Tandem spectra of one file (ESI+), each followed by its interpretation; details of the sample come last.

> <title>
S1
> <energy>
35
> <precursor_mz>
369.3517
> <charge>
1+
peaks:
- 67.0540;135 C5H7+
- 69.0696;127 C5H9+
- 81.0696;304 C6H9+
- 83.0853;189 C6H11+
- 91.0540;93 C7H7+
- 93.0696;80 C7H9+
- 95.0852;432 C7H11+
- 105.0696;197 C8H9+
- 107.0852;166 C8H11+
- 109.1009;330 C8H13+
- 119.0852;171 C9H11+
- 121.1009;178 C9H13+
- 123.1167;144 C9H15+
- 133.1010;167
- 135.1165;287 C10H15+
- 147.1165;522 C11H15+
- 149.1322;177 C11H17+
- 159.1169;92 C12H15+
- 161.1321;414 C12H17+
- 163.1481;101 C12H19+
- 175.1478;146 C13H19+
- 189.1634;96 C14H21+
- 201.1633;81 C15H21+
- 203.1792;105 C15H23+
- 215.1791;114 C16H23+
- 233.2271;116
- 243.2106;77 C18H27+
- 369.3521;999 C27H45+ (precursor)
Annotation: Composition C27H45+; not identified further. Class: Steroids and steroid derivatives. Confidence 1.00. RT 13.5 min.

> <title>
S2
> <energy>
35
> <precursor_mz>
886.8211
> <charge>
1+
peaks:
- 95.0851;40
- 97.1010;21
- 109.1006;25
- 121.1007;29
- 135.1164;24
- 265.2520;39
- 266.2834;30
- 537.5240;31
- 575.5024;29
- 601.5179;55 C39H69O4+
- 603.5334;999 C39H71O4+
- 629.5487;42 C41H73O4+
Annotation: Ion formula probably C57H108NO5+. RT 13.5 min.

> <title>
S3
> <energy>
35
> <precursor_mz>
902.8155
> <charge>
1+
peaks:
- 95.0853;30
- 109.1007;25
- 121.1008;22
- 133.0852;27
- 135.1167;21
- 219.8199;21
- 230.7900;21
- 264.2686;35
- 265.2524;49 C18H33O+
- 275.9460;21
- 601.5179;49 C39H69O4+
- 603.5335;999 C39H71O4+
- 605.5494;59 C39H73O4+
- 780.3007;22
Annotation: Lipid: TG 54:3 (C57H104O6, [M+NH4]+). RT 13.4 min.

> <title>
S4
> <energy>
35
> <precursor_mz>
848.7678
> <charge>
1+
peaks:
- 89.0593;129
- 95.0852;145 C7H11+
- 97.1011;45 C7H13+
- 109.1011;75 C8H13+
- 122.0239;61 C6H4NO2+
- 133.0857;201
- 135.1171;60 C10H15+
- 157.1399;77
- 163.1193;80
- 177.1115;102
- 186.0578;116
- 241.2150;86 C15H29O2+
- 265.1645;91 C12H25O6+
- 391.4616;101
- 393.9001;89
- 400.9054;103
- 549.4871;999 C35H65O4+
- 549.5227;157 C36H69O3+
- 551.4982;101
- 551.5421;127
- 556.9352;95
- 563.5410;96
- 575.5019;905 C37H67O4+
- 577.5181;581 C37H69O4+
- 603.5317;130 C39H71O4+
- 655.5748;95
Annotation: Level 3: TG 50:2 | C53H98O6 | [M+NH4]+. RT 13.5 min.

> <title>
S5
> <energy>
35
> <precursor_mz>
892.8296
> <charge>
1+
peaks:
- 95.0851;119 C7H11+
- 97.1008;55 C7H13+
- 109.1007;100 C8H13+
- 121.1007;34
- 123.1164;45 C9H15+
- 135.1165;24
- 137.1321;24
- 149.1320;22
- 265.2519;49 C18H33O+
- 565.5186;111 C36H69O4+
- 577.5184;128 C37H69O4+
- 591.5336;959 C38H71O4+
- 591.5902;27
- 593.5494;999 C38H73O4+
- 605.5496;930 C39H73O4+
- 619.5651;234 C40H75O4+
- 633.5788;25
Annotation: Level 3: TG 53:1 | C56H106O6 | [M+NH4]+. Sum composition; the individual chains are not resolved. RT 13.5 min.

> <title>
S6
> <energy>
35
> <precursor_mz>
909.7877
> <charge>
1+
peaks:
- 95.0850;9 C7H11+
- 101.0855;13
- 101.0898;20
- 109.1008;6 C8H13+
- 121.1006;5 C9H13+
- 603.5336;21 C39H71O4+
- 605.5488;29 C39H73O4+
- 625.5157;29 C39H70NaO4+
- 627.5309;39
- 909.7856;999 C57H106NaO6+ (precursor)
Annotation: C57H106NaO6+; most likely C57H106O6 as [M+Na]+. No structure assigned. Confidence 0.93. RT 13.4 min.

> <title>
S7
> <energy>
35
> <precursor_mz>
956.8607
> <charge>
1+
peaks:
- 97.1007;38
- 107.0855;32
- 109.1007;77 C8H13+
- 121.1007;37
- 123.1165;63 C9H15+
- 135.1162;55 C10H15+
- 149.1318;46 C11H17+
- 160.1765;35
- 263.2373;52
- 265.2513;44 C18H33O+
- 291.2661;36
- 339.2895;50 C21H39O3+
- 382.0788;39
- 442.8240;37
- 573.4891;117
- 575.5073;69
- 589.5073;56
- 601.5181;467 C39H69O4+
- 603.5331;257 C39H71O4+
- 629.5488;339 C41H73O4+
- 631.5654;123 C41H75O4+
- 655.5626;106 C43H75O4+
- 657.5806;999 C43H77O4+
- 659.5963;639 C43H79O4+
- 685.6132;69 C45H81O4+
- 705.2595;39
- 939.8342;59 C61H111O6+ loss of NH3
- 943.4838;40
Annotation: [M+NH4]+ of TG 58:4, C61H110O6 (rule-based lipid annotation). RT 13.4 min.

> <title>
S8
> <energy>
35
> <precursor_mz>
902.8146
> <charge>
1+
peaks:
- 95.0851;67 C7H11+
- 97.1009;29
- 109.1007;43 C8H13+
- 121.1009;35
- 123.1165;20
- 135.1163;50 C10H15+
- 247.2421;21
- 265.2522;50 C18H33O+
- 339.2885;31
- 601.5178;71 C39H69O4+
- 602.5225;41
- 603.5333;999 C39H71O4+
- 605.5457;48
Annotation: Lipid: TG 54:3 (C57H104O6, [M+NH4]+). RT 13.5 min.

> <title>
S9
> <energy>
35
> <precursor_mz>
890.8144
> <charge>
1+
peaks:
- 95.0851;187 C7H11+
- 98.9996;149
- 107.0851;206 C8H11+
- 265.2516;346 C18H33O+
- 271.2525;293
- 325.7600;302
- 472.4331;308 C28H58NO4+
- 577.5162;478 C37H69O4+
- 590.5576;507
- 591.5340;999 C38H71O4+
- 603.5312;595 C39H71O4+
- 604.5316;491
- 605.5441;296
- 645.2564;300
Annotation: Composition C56H108NO6+; not identified further. Class: Glycerolipids. Confidence 1.00. RT 13.5 min.

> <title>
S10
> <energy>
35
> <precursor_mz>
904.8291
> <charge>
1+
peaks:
- 95.0851;79 C7H11+
- 97.1008;32
- 107.0851;20
- 109.1007;35
- 121.1006;30
- 133.0853;24
- 135.1162;31
- 265.2522;44 C18H33O+
- 339.2891;37
- 577.5184;51 C37H69O4+
- 603.5339;686 C39H71O4+
- 604.5364;57
- 605.5490;999 C39H73O4+
- 607.5641;60 C39H75O4+
- 631.5657;64 C41H75O4+
Annotation: triacylglycerol; TG 54:2; C57H106O6; [M+NH4]+. RT 13.5 min.

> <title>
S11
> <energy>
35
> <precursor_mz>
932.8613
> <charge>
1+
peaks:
- 95.0853;107 C7H11+
- 109.1009;86 C8H13+
- 109.8839;48
- 129.0970;57
- 133.0859;71
- 232.9575;92
- 235.9285;87
- 254.9067;80
- 267.7759;85
- 303.6726;95
- 414.0244;91
- 574.9142;98
- 603.5325;590 C39H71O4+
- 604.5349;141
- 605.5424;363
- 630.5531;99
- 631.5583;342
- 632.5683;392
- 633.5761;999
- 634.5836;194
- 635.5889;215
- 703.0268;98
- 827.7338;93
- 898.2250;90
Annotation: Level 3: TG 56:2 | C59H110O6 | [M+NH4]+. RT 13.5 min.

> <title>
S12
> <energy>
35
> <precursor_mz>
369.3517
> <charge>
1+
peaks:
- 67.0540;107 C5H7+
- 69.0696;143 C5H9+
- 81.0696;285 C6H9+
- 83.0852;119 C6H11+
- 93.0697;133 C7H9+
- 95.0852;332 C7H11+
- 97.1009;74 C7H13+
- 105.0695;149 C8H9+
- 107.0852;133 C8H11+
- 109.1009;330 C8H13+
- 119.0851;116 C9H11+
- 121.1008;200 C9H13+
- 123.1165;87 C9H15+
- 133.1009;145
- 135.1165;279 C10H15+
- 147.1165;525 C11H15+
- 149.1322;169 C11H17+
- 161.1321;409 C12H17+
- 175.1477;140 C13H19+
- 201.1633;95 C15H21+
- 203.1793;83 C15H23+
- 215.1788;129 C16H23+
- 219.2100;77 C16H27+
- 233.2261;79 C17H29+
- 243.2103;84 C18H27+
- 257.2260;98 C19H29+
- 259.2411;95 C19H31+
- 369.3520;999 C27H45+ (precursor)
Annotation: Composition C27H45+; not identified further. Confidence 1.00. RT 13.6 min.

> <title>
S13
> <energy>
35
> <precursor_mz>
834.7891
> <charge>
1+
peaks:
- 89.0593;90
- 89.0620;21
- 93.0694;21
- 95.0851;56 C7H11+
- 97.1009;37
- 109.1008;41 C8H13+
- 123.1164;26
- 133.0854;107
- 177.1113;58
- 221.1380;25
- 227.2007;21
- 240.2681;31
- 265.2516;22
- 268.2980;22
- 549.4868;295 C35H65O4+
- 551.5017;67 C35H67O4+
- 577.5177;999 C37H69O4+
- 635.3826;29
- 817.5862;50
Annotation: C53H104NO5+; most likely C53H100O5 as [M+NH4]+. No structure assigned. Class: Glycerolipids. Confidence 0.94. RT 13.6 min.

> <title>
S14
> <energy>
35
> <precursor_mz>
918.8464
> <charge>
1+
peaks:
- 95.0851;82 C7H11+
- 97.1008;38
- 109.1007;55 C8H13+
- 111.1162;24
- 121.1006;40
- 123.1164;21
- 135.1164;39
- 149.1320;23
- 265.2518;49 C18H33O+
- 563.5023;21
- 577.5179;34
- 591.5333;241 C38H71O4+
- 603.5335;356 C39H71O4+
- 605.5493;228 C39H73O4+
- 617.5488;243 C40H73O4+
- 619.5646;999 C40H75O4+
- 631.5649;179 C41H75O4+
- 645.5815;55 C42H77O4+
Annotation: Level 3: TG 55:2 | C58H108O6 | [M+NH4]+. RT 13.6 min.

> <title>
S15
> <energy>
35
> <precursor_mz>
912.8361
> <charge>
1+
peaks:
- 93.0696;39
- 104.1429;24
- 109.1007;36
- 120.0095;29
- 123.1164;37
- 131.0853;46 C10H11+
- 135.1161;47 C10H15+
- 149.1327;35
- 161.1214;31
- 161.1323;47 C12H17+
- 402.7103;48
- 442.7185;47
- 563.5392;177 C37H71O3+
- 565.5544;999 C37H73O3+
- 601.5177;138 C39H69O4+
- 603.5346;81 C39H71O4+
- 611.5385;145 C41H71O3+
- 625.5186;155
- 629.5482;53 C41H73O4+
- 639.5699;221 C43H75O3+
- 653.5486;128
Annotation: Ion formula probably C59H110NO5+. RT 13.5 min.

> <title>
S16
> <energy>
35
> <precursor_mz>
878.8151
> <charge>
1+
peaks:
- 95.0852;123 C7H11+
- 97.1008;57 C7H13+
- 109.1008;92 C8H13+
- 111.1163;25
- 121.1008;26
- 123.1164;32
- 135.1164;44 C10H15+
- 239.2363;27
- 247.2415;20
- 265.2521;49 C18H33O+
- 267.2679;21
- 551.5032;20
- 577.5179;999 C37H69O4+
- 579.5336;892 C37H71O4+
- 605.5492;891 C39H73O4+
Annotation: Level 3: TG 52:1 | C55H104O6 | [M+NH4]+. RT 13.4 min.

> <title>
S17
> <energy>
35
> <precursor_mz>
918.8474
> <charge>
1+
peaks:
- 95.0851;81 C7H11+
- 97.1007;42 C7H13+
- 109.1007;61 C8H13+
- 121.1007;33
- 135.1165;31
- 265.2524;45 C18H33O+
- 293.2831;24
- 591.5327;384 C38H71O4+
- 603.5330;400 C39H71O4+
- 605.5480;21
- 617.5519;30
- 619.5645;999 C40H75O4+
- 631.5648;352 C41H75O4+
- 915.6787;21
Annotation: triacylglycerol; TG 55:2; C58H108O6; [M+NH4]+. Only the total of carbons and double bonds is known. RT 13.5 min.

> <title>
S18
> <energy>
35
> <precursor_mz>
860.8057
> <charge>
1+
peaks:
- 95.0851;51 C7H11+
- 97.1008;29
- 109.1008;28
- 121.1007;25
- 133.0854;44
- 135.1165;36
- 177.1114;21
- 240.2676;50 C16H34N+
- 265.2520;45 C18H33O+
- 549.4882;32
- 575.5025;101 C37H67O4+
- 577.5179;331 C37H69O4+
- 603.5335;999 C39H71O4+
- 843.6387;22
Annotation: C55H106NO5+; most likely C55H102O5 as [M+NH4]+. No structure assigned. Class: Glycerolipids. Confidence 0.97. RT 13.5 min.

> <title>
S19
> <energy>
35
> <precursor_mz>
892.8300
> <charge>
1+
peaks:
- 95.0851;118 C7H11+
- 97.1007;56 C7H13+
- 109.1007;83 C8H13+
- 111.1164;21
- 121.1007;32
- 123.1163;33
- 247.2418;23
- 265.2519;40
- 565.5168;46 C36H69O4+
- 577.5180;109 C37H69O4+
- 591.5335;999 C38H71O4+
- 593.5491;961 C38H73O4+
- 605.5493;819 C39H73O4+
- 619.5646;171 C40H75O4+
Annotation: Lipid: TG 53:1 (C56H106O6, [M+NH4]+). RT 13.5 min.

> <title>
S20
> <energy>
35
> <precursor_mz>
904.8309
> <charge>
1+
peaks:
- 95.0850;76 C7H11+
- 97.1006;28
- 109.1006;43 C8H13+
- 121.1006;38
- 135.1162;37
- 265.2517;51 C18H33O+
- 339.2898;23
- 577.5182;29
- 603.5333;666 C39H71O4+
- 605.5488;999 C39H73O4+
- 607.5645;71 C39H75O4+
- 631.5648;32
Annotation: triacylglycerol; TG 54:2; C57H106O6; [M+NH4]+. Sum composition; the individual chains are not resolved. RT 13.5 min.

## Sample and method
Organism: Homo sapiens
Acquired on: Obitrap ID-X Tribrid
Study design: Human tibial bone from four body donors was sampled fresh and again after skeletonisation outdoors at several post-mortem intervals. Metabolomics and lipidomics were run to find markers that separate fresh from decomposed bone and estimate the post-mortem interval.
Clinical group: deceased body donor
Time: 2-10 days (fresh, pre-placement)
Decomposition stage: Fresh
Material: tibial bone
Method: reversed-phase C18, positive ESI, lipidomics
Dataset: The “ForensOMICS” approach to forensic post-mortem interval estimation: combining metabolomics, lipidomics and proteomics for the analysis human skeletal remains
